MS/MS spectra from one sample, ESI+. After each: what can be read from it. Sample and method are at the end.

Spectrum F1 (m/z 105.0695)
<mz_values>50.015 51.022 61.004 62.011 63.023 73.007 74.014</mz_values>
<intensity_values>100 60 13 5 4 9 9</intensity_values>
<label>"" "C4H3+ (C4H6 lost)" "" "" "C5H3+ (C3H6 lost)" "" ""</label>
-> Composition C8H9+; not identified further. Observed at 1.4 min.

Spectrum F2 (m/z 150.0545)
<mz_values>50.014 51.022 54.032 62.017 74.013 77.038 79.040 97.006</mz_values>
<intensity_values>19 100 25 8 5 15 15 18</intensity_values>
<label>"" "C4H3+ (C4H5NO2 lost)" "C3H4N+ (C5H4O2 lost)" "" "" "C6H5+ (C2H3NO2 lost)" "" ""</label>
-> Best ion formula, uncertain: C8H8NO2+. Observed at 1.4 min.

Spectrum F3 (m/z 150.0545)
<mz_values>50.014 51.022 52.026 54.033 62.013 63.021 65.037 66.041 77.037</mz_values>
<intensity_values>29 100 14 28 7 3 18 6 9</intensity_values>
<label>"" "C4H3+ (C4H5NO2 lost)" "" "C3H4N+ (C5H4O2 lost)" "" "" "C5H5+ (C3H3NO2 lost)" "" "C6H5+ (C2H3NO2 lost)"</label>
-> Composition C8H8NO2+; not identified further. Observed at 1.4 min.

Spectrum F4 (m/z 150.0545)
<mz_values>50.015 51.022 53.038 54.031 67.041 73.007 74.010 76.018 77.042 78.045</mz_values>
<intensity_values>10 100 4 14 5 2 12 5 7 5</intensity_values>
<label>"" "C4H3+ (C4H5NO2 lost)" "" "" "" "" "" "" "" ""</label>
-> Composition C8H8NO2+; not identified further. Observed at 1.4 min.

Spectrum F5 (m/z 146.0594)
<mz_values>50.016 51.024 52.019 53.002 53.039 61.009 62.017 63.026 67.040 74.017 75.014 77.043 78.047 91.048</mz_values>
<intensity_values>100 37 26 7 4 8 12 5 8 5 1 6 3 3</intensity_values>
<label>"" "C4H3+ (C5H5NO lost)" "" "C3HO+ (C6H7N lost)" "" "" "" "" "" "" "" "" "" ""</label>
-> Composition C9H8NO+; not identified further. Observed at 1.4 min.

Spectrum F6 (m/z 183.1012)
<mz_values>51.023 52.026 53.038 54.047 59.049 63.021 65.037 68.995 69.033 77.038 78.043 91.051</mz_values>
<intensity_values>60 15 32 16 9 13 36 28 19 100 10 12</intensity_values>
<label>"C4H3+" "" "C4H5+" "" "C3H7O+" "" "" "C3HO2+" "C4H5O+" "C6H5+" "" ""</label>
-> Ion C10H15O3+, likely [M+H]+ of C10H14O3; structure open. Observed at 1.6 min.

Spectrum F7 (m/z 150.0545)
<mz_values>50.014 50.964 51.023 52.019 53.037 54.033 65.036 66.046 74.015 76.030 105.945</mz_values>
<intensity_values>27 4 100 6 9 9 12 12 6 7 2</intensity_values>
<label>"" "" "C4H3+ (C4H5NO2 lost)" "" "C4H5+ (C4H3NO2 lost)" "C3H4N+ (C5H4O2 lost)" "" "" "" "" ""</label>
-> Composition C8H8NO2+; not identified further. Observed at 1.6 min.

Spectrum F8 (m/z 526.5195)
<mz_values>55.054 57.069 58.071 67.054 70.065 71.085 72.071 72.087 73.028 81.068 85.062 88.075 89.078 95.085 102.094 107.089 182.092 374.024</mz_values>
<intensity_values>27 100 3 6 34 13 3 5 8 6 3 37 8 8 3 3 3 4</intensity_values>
<label>"C4H7+" "C4H9+" "" "C5H7+" "" "C5H11+" "" "" "C3H5O2+" "C6H9+" "" "" "" "C7H11+" "" "" "" ""</label>
-> Composition C33H68NO3+; not identified further. Observed at 2.5 min.

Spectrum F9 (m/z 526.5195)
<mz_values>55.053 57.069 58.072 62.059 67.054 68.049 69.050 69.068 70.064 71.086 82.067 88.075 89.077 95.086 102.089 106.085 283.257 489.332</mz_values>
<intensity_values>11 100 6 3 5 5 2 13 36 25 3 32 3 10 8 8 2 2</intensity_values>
<label>"C4H7+" "C4H9+" "" "" "C5H7+" "" "" "" "" "C5H11+" "" "" "" "C7H11+" "" "" "" ""</label>
-> Composition C33H68NO3+; not identified further. Observed at 2.4 min.

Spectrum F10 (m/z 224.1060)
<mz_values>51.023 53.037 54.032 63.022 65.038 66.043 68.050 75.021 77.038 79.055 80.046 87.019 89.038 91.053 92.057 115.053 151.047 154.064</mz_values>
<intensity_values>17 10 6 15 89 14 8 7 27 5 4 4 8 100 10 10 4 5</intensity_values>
<label>"C4H3+" "" "" "C5H3+" "C5H5+" "" "C4H6N+" "" "C6H5+" "C6H7+" "" "" "C7H5+" "C7H7+" "" "C9H7+" "" "C11H8N+ (C4H6O lost)"</label>
-> Best ion formula, uncertain: C15H14NO+. Observed at 1.6 min.

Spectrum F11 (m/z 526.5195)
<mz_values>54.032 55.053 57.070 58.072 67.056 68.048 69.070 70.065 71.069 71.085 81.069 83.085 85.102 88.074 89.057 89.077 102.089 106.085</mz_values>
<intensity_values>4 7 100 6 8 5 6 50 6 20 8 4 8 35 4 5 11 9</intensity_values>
<label>"" "C4H7+" "C4H9+" "" "C5H7+" "" "C5H9+" "" "" "C5H11+" "C6H9+" "C6H11+" "C6H13+" "" "" "" "" ""</label>
-> Composition C33H68NO3+; not identified further. Observed at 2.2 min.

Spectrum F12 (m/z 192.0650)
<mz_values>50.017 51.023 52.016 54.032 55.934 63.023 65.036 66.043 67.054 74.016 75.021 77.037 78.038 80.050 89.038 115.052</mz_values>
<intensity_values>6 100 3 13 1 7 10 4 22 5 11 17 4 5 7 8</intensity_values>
<label>"" "C4H3+" "" "C3H4N+" "" "C5H3+" "" "" "C5H7+" "" "" "C6H5+" "" "C5H6N+" "C7H5+" ""</label>
-> Ion C10H10NO3+, likely [M+H]+ of C10H9NO3; structure open. Observed at 1.4 min.

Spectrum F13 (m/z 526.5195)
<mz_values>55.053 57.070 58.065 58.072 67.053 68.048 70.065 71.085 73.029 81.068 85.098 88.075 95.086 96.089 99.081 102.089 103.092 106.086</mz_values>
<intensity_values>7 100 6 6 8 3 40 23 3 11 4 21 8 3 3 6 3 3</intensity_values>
<label>"C4H7+" "C4H9+" "" "" "C5H7+" "" "" "C5H11+" "" "C6H9+" "" "" "C7H11+" "" "" "" "" ""</label>
-> Composition C33H68NO3+; not identified further. Observed at 2.4 min.

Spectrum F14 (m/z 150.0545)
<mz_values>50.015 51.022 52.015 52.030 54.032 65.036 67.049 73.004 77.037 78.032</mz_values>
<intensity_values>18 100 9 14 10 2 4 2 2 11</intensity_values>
<label>"" "C4H3+ (C4H5NO2 lost)" "" "" "C3H4N+ (C5H4O2 lost)" "" "" "" "" ""</label>
-> Composition C8H8NO2+; not identified further. Observed at 1.4 min.

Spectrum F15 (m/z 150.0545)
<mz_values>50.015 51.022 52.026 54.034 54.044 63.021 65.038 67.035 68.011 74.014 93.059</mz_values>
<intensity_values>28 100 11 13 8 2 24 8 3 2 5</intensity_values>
<label>"" "C4H3+ (C4H5NO2 lost)" "" "C3H4N+ (C5H4O2 lost)" "" "" "C5H5+ (C3H3NO2 lost)" "" "" "" ""</label>
-> Composition C8H8NO2+; not identified further. Observed at 1.4 min.

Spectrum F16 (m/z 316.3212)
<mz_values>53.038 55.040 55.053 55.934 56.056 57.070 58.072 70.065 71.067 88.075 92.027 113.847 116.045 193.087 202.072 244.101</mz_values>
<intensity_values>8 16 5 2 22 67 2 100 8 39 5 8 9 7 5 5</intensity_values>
<label>"C4H5+" "" "C4H7+" "" "" "C4H9+" "" "" "" "" "" "" "" "" "" ""</label>
-> Composition C19H42NO2+; not identified further. Class: Fatty Acyls. Observed at 2.3 min.

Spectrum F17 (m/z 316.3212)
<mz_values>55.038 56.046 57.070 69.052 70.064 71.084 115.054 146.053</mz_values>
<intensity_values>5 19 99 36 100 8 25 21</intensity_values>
<label>"" "" "C4H9+" "" "C4H8N+" "C5H11+" "" ""</label>
-> Composition C19H42NO2+; not identified further. Observed at 2.2 min.

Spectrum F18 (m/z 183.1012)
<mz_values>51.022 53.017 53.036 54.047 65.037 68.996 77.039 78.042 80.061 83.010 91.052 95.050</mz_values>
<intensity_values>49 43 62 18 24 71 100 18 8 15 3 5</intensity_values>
<label>"C4H3+" "" "" "" "C5H5+" "C3HO2+" "C6H5+" "" "" "" "" "C6H7O+ (C4H8O2 lost)"</label>
-> Ion C10H15O3+, likely [M+H]+ of C10H14O3; structure open. Observed at 1.6 min.

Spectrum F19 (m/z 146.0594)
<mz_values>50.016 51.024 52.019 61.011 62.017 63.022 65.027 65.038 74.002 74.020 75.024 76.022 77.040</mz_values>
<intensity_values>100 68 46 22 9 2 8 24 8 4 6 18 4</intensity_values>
<label>"" "C4H3+ (C5H5NO lost)" "C3H2N+ (C6H6O lost)" "" "" "" "" "C5H5+ (C4H3NO lost)" "" "" "" "" ""</label>
-> Composition C9H8NO+; not identified further. Observed at 1.4 min.

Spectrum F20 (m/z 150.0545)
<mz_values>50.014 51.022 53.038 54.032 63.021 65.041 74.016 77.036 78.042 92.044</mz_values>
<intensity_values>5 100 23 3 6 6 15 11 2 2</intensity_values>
<label>"" "C4H3+ (C4H5NO2 lost)" "C4H5+ (C4H3NO2 lost)" "" "" "" "" "" "" ""</label>
-> Composition C8H8NO2+; not identified further. Observed at 1.6 min.

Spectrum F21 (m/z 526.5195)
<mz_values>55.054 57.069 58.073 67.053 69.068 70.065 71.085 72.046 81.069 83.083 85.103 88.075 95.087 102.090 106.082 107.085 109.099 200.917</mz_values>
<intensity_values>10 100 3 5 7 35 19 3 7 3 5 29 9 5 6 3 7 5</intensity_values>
<label>"C4H7+" "C4H9+" "" "C5H7+" "" "" "C5H11+" "" "C6H9+" "" "" "" "" "" "" "" "" ""</label>
-> Composition C33H68NO3+; not identified further. Observed at 2.3 min.

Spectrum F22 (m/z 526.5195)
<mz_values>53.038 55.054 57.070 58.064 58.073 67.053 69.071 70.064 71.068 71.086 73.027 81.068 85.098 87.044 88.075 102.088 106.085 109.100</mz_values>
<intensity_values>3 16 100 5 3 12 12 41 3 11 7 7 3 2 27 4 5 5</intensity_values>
<label>"" "C4H7+" "C4H9+" "" "" "C5H7+" "C5H9+" "" "" "C5H11+" "C3H5O2+" "C6H9+" "" "" "" "" "" "C8H13+"</label>
-> Composition C33H68NO3+; not identified further. Observed at 2.5 min.

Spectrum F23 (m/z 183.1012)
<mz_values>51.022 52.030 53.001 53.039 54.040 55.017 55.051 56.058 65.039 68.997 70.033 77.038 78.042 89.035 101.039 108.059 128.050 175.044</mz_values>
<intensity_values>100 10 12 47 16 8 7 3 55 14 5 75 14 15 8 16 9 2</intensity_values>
<label>"C4H3+" "" "C3HO+" "C4H5+" "" "C3H3O+" "" "" "C5H5+" "C3HO2+" "" "C6H5+" "" "" "C8H5+ (C2H10O3 lost)" "" "" ""</label>
-> Ion C10H15O3+, likely [M+H]+ of C10H14O3; structure open. Observed at 1.5 min.

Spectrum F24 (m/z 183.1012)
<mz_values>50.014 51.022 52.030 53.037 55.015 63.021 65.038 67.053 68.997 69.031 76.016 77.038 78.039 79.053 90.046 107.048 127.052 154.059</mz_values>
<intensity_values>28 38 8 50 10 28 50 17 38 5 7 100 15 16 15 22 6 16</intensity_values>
<label>"" "C4H3+" "" "C4H5+" "" "C5H3+" "C5H5+" "C5H7+" "C3HO2+" "" "" "C6H5+" "" "C6H7+" "" "C7H7O+ (C3H8O2 lost)" "" ""</label>
-> Ion C10H15O3+, likely [M+H]+ of C10H14O3; structure open. Observed at 1.5 min.

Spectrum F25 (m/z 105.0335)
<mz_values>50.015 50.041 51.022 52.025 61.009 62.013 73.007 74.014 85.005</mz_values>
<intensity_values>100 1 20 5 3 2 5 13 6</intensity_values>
<label>"" "" "C4H3+ (C3H2O lost)" "" "" "" "" "" ""</label>
-> Best ion formula, uncertain: C7H5O+. Observed at 1.5 min.

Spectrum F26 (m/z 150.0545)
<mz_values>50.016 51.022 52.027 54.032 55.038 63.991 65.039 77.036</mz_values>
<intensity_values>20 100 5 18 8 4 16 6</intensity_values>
<label>"" "C4H3+ (C4H5NO2 lost)" "" "C3H4N+ (C5H4O2 lost)" "" "" "C5H5+ (C3H3NO2 lost)" ""</label>
-> Composition C8H8NO2+; not identified further. Observed at 1.4 min.

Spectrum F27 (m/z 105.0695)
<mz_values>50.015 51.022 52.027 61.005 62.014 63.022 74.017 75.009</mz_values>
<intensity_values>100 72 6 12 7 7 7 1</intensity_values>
<label>"" "C4H3+ (C4H6 lost)" "" "" "" "C5H3+ (C3H6 lost)" "" ""</label>
-> Composition C8H9+; not identified further. Observed at 1.4 min.

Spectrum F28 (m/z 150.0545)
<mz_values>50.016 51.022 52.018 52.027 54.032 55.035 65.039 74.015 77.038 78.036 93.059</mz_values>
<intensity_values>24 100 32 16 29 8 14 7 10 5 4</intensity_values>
<label>"" "C4H3+ (C4H5NO2 lost)" "C3H2N+ (C5H6O2 lost)" "" "C3H4N+ (C5H4O2 lost)" "" "C5H5+ (C3H3NO2 lost)" "" "C6H5+ (C2H3NO2 lost)" "" ""</label>
-> Composition C8H8NO2+; not identified further. Observed at 1.4 min.

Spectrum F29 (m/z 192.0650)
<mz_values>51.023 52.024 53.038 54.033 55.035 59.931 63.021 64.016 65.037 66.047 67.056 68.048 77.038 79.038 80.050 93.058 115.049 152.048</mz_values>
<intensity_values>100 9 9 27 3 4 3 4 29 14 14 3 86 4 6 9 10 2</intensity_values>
<label>"C4H3+" "" "C4H5+" "C3H4N+" "" "" "" "" "C5H5+" "" "" "" "C6H5+" "" "C5H6N+" "" "" ""</label>
-> Ion C10H10NO3+, likely [M+H]+ of C10H9NO3; structure open. Observed at 1.4 min.

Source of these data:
Source: Antarctic bacteria
Instrument: Agilent QTOF
Study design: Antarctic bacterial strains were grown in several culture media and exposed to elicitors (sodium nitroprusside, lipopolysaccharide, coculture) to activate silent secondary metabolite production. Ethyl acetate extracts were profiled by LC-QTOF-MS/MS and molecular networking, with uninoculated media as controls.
Medium: YES
Treatment: lipopolysaccharide (LPS)
Dataset: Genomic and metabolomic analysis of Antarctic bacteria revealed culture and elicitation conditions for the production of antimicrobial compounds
